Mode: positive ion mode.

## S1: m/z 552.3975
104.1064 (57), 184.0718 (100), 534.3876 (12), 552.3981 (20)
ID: Peaks explained: 534.3876 C28H57NO6P+, 184.0718 C5H15NO4P+, 104.1064 C5H14NO+. [M+H]+ of LPC 20:0, C28H58NO7P (rule-based lipid annotation). Branching and the place of the chain on the backbone are not determined. Retention time: 29.7 min.

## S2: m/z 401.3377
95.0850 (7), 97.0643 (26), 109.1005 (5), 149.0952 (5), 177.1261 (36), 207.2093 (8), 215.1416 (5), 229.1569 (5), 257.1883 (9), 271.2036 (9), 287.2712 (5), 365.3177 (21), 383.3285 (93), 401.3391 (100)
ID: Losses: H2O (water) to 383.3285. [M+H]+ of C27H44O2. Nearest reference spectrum 7-alpha-hydroxy-4-cholesten-3-one, CC(C)CCCC(C)C1CCC2C3C(O)CC4=CC(=O)CCC4(C)C3CCC12C; the fit is partial, so an isomer is as likely. The isomer 7alpha-Hydroxy-4-cholesten-3-one (CC(C)CCCC(C)C1CCC2C3C(O)C=C4CC(=O)CCC4(C)C3CCC12C) fits about as well. Class: Lipids and lipid-like molecules > Steroids and steroid derivatives. Retention time: 29.9 min.

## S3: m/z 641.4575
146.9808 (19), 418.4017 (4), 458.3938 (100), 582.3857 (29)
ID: Assigned ions: 582.3857 C30H58NNaO6P+, 458.3938 C28H53NNaO2+, 146.9808 C2H5NaO4P+. C33H67N2NaO6P+; most likely C33H67N2O6P as [M+Na]+. No structure assigned. Class: Sphingolipids. Retention time: 30.2 min.

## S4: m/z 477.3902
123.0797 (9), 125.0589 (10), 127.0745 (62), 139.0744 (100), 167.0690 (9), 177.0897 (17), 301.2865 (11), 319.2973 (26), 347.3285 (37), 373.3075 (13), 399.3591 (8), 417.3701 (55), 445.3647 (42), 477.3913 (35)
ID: Assigned ions: 445.3647 C29H49O3+, 417.3701 C28H49O2+, 347.3285 C24H43O+, 319.2973 C22H39O+, 139.0744 C8H11O2+, 127.0745 C7H11O2+. Composition C30H53O4+; not identified further. Retention time: 30.5 min.

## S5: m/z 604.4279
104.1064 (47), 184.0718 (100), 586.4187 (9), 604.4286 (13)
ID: Fragment formulas: 586.4187 C32H61NO6P+, 184.0718 C5H15NO4P+, 104.1064 C5H14NO+. Level 3: LPC 24:2 | C32H62NO7P | [M+H]+. Retention time: 30.8 min.

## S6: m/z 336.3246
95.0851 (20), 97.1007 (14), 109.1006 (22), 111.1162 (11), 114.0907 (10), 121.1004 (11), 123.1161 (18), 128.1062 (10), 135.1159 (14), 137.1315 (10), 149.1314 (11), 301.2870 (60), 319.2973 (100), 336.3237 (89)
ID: Main product ions: 319.2973 C22H39O+, 301.2870 C22H37+, 109.1006 C8H13+, 95.0851 C7H11+. Composition C22H42NO+; not identified further. Retention time: 31.0 min.

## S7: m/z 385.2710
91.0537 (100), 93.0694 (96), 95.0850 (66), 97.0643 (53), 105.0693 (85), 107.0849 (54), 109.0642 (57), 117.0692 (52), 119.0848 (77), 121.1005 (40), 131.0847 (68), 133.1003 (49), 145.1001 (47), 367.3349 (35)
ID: Fragments: 119.0848 C9H11+, 105.0693 C8H9+, 93.0694 C7H9+, 91.0537 C7H7+. Composition C25H37O3+; not identified further. Retention time: 31.1 min.

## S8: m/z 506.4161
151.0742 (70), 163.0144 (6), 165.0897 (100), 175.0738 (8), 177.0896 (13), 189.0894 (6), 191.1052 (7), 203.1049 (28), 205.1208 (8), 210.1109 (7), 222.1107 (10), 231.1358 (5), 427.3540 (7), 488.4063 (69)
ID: Main product ions: 488.4063 C31H54NO3+, 203.1049 C13H15O2+, 165.0897 C10H13O2+, 151.0742 C9H11O2+. Ion formula probably C31H56NO4+. Retention time: 31.8 min.

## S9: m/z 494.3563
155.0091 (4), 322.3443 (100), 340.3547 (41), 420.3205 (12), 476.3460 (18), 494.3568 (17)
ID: Fragment formulas: 476.3460 C25H51NO5P+, 420.3205 C22H47NO4P+, 340.3547 C22H46NO+, 322.3443 C22H44N+, 155.0091 C3H8O5P+. [M+H]+ of LPE O-20:1, C25H52NO6P. Retention time: 32.3 min.

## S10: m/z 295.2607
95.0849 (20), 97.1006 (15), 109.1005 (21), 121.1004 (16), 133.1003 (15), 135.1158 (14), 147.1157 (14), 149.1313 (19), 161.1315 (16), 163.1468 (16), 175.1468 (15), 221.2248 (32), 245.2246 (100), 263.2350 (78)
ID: Main product ions: 263.2350 C18H31O+, 245.2246 C18H29+, 221.2248 C16H29+, 109.1005 C8H13+. Composition C19H35O2+; not identified further. Class: Fatty Acyls. Retention time: 32.6 min.

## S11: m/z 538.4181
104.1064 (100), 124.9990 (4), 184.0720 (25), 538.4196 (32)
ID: Assigned ions: 184.0720 C5H15NO4P+, 124.9990 C2H6O4P+, 104.1064 C5H14NO+. Composition C28H61NO6P+; not identified further. Retention time: 32.9 min.

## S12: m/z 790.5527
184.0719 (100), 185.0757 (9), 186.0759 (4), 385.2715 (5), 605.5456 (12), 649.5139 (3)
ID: Main product ions: 605.5456 C39H73O4+, 385.2715 C25H37O3+, 184.0719 C5H15NO4P+. C42H81NO10P+; most likely C42H80NO10P as [M+H]+. No structure assigned. Class: Glycerophospholipids. Retention time: 35.1 min.

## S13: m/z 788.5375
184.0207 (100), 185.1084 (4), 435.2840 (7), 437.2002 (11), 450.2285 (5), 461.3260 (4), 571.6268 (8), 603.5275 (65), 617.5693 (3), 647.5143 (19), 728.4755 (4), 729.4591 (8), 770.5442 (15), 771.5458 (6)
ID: Fragments: 647.5143 C40H72O4P+, 435.2840 C22H44O6P+. Fragments are those of a phosphatidylserine. Mass fits PS 36:2, C42H78NO10P, as [M+H]+. Retention time: 35.4 min.

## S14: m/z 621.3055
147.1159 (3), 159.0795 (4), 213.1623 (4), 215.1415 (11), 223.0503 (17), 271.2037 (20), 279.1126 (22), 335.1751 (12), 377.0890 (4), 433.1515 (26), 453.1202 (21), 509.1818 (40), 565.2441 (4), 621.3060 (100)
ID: Main product ions: 509.1818 C25H35O7P2+, 453.1202 C21H27O7P2+, 433.1515 C19H31O7P2+, 279.1126 C15H20O3P+. C33H51O7P2+; most likely C33H50O7P2 as [M+H]+. No structure assigned. Class: Benzene and substituted derivatives. Retention time: 35.5 min.
Candidates for C33H50O7P2 [M+H]+, with the chance of each: CC(C)(C)c1ccc(OP2OCC3(CO2)COP(=O)(Oc2ccc(C(C)(C)C)cc2C(C)(C)C)OC3)c(C(C)(C)C)c1, p=30% | CC(C)(C)c1ccc(OP2(=O)OCC3(CO2)COP(=O)(c2ccc(C(C)(C)C)cc2C(C)(C)C)OC3)c(C(C)(C)C)c1 (in silico), p=4% | something else, p=66%

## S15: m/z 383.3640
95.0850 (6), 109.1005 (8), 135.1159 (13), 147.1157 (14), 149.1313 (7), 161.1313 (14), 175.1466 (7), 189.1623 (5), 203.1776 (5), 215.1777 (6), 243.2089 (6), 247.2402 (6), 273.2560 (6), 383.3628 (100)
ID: Fragments: 161.1313 C12H17+, 147.1157 C11H15+, 135.1159 C10H15+. Composition C28H47+; not identified further. Class: Steroids and steroid derivatives. Retention time: 36.0 min.

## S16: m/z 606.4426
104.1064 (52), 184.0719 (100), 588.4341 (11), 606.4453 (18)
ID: Fragment formulas: 588.4341 C32H63NO6P+, 184.0719 C5H15NO4P+, 104.1064 C5H14NO+. LPC 24:1, C32H64NO7P, [M+H]+; lysophosphatidylcholine by its class-specific fragments. The chain is known only by its carbons and double bonds. Retention time: 36.2 min.

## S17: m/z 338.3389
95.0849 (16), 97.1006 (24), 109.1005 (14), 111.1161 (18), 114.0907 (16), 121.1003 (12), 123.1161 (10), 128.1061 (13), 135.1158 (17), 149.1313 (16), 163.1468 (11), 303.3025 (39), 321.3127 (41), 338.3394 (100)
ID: Fragments: 321.3127 C22H41O+, 303.3025 C22H39+, 135.1158 C10H15+, 111.1161 C8H15+, 97.1006 C7H13+, 95.0849 C7H11+. C22H44NO+; most likely C22H43NO as [M+H]+. No structure assigned. Class: Fatty Acyls. Retention time: 36.5 min.

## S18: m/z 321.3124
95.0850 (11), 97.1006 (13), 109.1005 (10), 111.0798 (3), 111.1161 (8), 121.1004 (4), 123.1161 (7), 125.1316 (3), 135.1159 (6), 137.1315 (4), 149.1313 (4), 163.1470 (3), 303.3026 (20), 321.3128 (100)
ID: Fragments: 303.3026 C22H39+, 123.1161 C9H15+, 111.1161 C8H15+, 109.1005 C8H13+, 97.1006 C7H13+, 95.0850 C7H11+. Level 3: related to the [M+H-H2O]+ ion of Lactobacillic acid, CCCCCCC1CC1CCCCCCCCCC(=O)O, with +C3H6 (+42.0470 Da). That gives C22H41O+. Possibly an in-source product of S17. Retention time: 36.5 min.

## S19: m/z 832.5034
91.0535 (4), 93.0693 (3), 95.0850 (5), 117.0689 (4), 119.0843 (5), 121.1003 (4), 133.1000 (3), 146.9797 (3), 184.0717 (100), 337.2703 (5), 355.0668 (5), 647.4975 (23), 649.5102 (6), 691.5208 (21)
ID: Main product ions: 337.2703 C21H37O3+, 184.0717 C5H15NO4P+, 119.0843 C9H11+, 95.0850 C7H11+. [M+H]+ of PS 40:8, C46H74NO10P. Retention time: 36.8 min.

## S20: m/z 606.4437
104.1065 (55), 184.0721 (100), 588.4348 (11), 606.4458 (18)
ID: Fragments: 588.4348 C32H63NO6P+, 184.0721 C5H15NO4P+, 104.1065 C5H14NO+. LPC 24:1, C32H64NO7P, [M+H]+; lysophosphatidylcholine by its class-specific fragments. The chain is known only by its carbons and double bonds. Retention time: 37.3 min.

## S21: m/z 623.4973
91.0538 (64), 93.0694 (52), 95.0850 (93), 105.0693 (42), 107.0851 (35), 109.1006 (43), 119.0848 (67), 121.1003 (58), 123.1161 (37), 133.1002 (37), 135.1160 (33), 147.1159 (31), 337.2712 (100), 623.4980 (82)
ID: Assigned ions: 337.2712 C21H37O3+, 119.0848 C9H11+, 95.0850 C7H11+. C41H67O4+; most likely C41H68O5 as [M+H-H2O]+. No structure assigned. Class: Glycerolipids. Retention time: 37.3 min.

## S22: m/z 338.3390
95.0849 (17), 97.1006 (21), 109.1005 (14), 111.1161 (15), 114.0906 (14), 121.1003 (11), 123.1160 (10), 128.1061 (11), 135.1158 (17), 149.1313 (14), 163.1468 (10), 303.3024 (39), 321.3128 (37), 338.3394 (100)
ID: Assigned ions: 321.3128 C22H41O+, 303.3024 C22H39+, 135.1158 C10H15+, 111.1161 C8H15+, 97.1006 C7H13+, 95.0849 C7H11+. C22H44NO+; most likely C22H43NO as [M+H]+. No structure assigned. Class: Fatty Acyls. Retention time: 37.5 min.

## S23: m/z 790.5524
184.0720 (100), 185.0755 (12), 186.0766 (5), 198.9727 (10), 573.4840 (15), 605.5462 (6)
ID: Peaks explained: 605.5462 C39H73O4+, 573.4840 C37H65O4+, 184.0720 C5H15NO4P+. C42H81NO10P+; most likely C42H80NO10P as [M+H]+. No structure assigned. Class: Glycerophospholipids. Retention time: 37.5 min.

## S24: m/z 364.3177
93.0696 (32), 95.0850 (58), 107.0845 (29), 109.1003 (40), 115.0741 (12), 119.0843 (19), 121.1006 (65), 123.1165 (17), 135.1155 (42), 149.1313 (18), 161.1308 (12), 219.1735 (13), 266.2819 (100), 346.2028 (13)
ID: Main product ions: 266.2819 C18H36N+, 135.1155 C10H15+, 121.1006 C9H13+, 109.1003 C8H13+, 95.0850 C7H11+, 93.0696 C7H9+. Composition C23H42NO2+; not identified further. Retention time: 37.7 min.

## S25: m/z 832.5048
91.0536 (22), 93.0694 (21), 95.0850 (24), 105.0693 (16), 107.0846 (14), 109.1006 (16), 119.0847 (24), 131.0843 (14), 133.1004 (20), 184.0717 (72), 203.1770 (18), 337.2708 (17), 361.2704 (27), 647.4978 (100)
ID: Peaks explained: 361.2704 C23H37O3+, 95.0850 C7H11+. Lipid: PS 40:8 (C46H74NO10P, [M+H]+). Only the total of carbons and double bonds is known. Retention time: 37.7 min.

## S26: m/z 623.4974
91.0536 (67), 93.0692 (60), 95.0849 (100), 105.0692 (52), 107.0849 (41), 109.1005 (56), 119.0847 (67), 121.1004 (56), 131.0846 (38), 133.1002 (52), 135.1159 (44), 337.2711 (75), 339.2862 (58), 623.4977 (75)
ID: Fragments: 337.2711 C21H37O3+, 119.0847 C9H11+, 95.0849 C7H11+. Composition C41H67O4+; not identified further. Class: Glycerolipids. Retention time: 38.3 min.

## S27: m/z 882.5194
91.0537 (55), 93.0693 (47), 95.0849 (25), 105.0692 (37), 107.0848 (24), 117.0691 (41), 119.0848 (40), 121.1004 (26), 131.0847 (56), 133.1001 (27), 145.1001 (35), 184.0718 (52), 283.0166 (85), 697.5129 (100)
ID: Fragment formulas: 131.0847 C10H11+, 91.0537 C7H7+. [M+H]+ of PS 44:11, C50H76NO10P (rule-based lipid annotation). Retention time: 38.3 min.

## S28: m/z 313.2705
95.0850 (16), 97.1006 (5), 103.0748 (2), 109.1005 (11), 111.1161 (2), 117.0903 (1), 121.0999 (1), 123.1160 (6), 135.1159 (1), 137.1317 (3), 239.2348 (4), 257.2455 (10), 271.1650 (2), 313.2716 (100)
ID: Main product ions: 257.2455 C16H33O2+, 109.1005 C8H13+, 95.0850 C7H11+. Composition C19H37O3+; not identified further. Class: Glycerolipids. Retention time: 38.4 min.

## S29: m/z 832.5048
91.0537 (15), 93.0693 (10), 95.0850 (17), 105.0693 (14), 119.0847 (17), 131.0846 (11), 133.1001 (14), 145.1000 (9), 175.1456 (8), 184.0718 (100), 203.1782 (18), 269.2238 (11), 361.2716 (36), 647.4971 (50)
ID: phosphatidylserine; PS 40:8; C46H74NO10P; [M+H]+. Only the total of carbons and double bonds is known. Retention time: 38.8 min.

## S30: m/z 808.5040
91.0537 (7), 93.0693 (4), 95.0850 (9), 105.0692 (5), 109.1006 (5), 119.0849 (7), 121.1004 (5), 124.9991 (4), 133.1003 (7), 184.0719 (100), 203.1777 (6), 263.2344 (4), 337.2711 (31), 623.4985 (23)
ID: C44H75NO10P+; most likely C44H74NO10P as [M+H]+. No structure assigned. Class: Glycerophospholipids. Retention time: 39.0 min.

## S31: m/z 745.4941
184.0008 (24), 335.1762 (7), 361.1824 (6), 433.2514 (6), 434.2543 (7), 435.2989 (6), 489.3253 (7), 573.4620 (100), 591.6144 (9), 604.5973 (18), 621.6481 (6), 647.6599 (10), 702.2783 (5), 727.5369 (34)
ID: Ion formula probably C40H74O10P+. Retention time: 39.2 min.

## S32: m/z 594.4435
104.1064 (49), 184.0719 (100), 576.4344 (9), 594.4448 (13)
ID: Fragments: 576.4344 C31H63NO6P+, 184.0719 C5H15NO4P+, 104.1064 C5H14NO+. lysophosphatidylcholine; LPC 23:0; C31H64NO7P; [M+H]+. Branching and the place of the chain on the backbone are not determined. Retention time: 40.6 min.

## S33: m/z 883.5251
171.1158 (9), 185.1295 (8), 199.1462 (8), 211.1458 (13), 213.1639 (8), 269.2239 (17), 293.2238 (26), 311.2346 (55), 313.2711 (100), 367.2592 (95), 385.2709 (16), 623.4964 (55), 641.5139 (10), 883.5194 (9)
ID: Assigned ions: 623.4964 C34H72O7P+, 367.2592 C18H40O5P+, 313.2711 C19H37O3+. [M+H]+ of PI 38:6, C47H79O13P. Retention time: 40.9 min.

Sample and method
Species: Mus musculus
Study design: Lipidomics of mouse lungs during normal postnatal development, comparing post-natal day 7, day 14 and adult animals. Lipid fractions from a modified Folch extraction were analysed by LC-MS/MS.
Run details: strain: C57BL/6J; material: lung; method: LC-MS/MS lipidomics, HSS T3 column, Velos Orbitrap, positive mode
Project: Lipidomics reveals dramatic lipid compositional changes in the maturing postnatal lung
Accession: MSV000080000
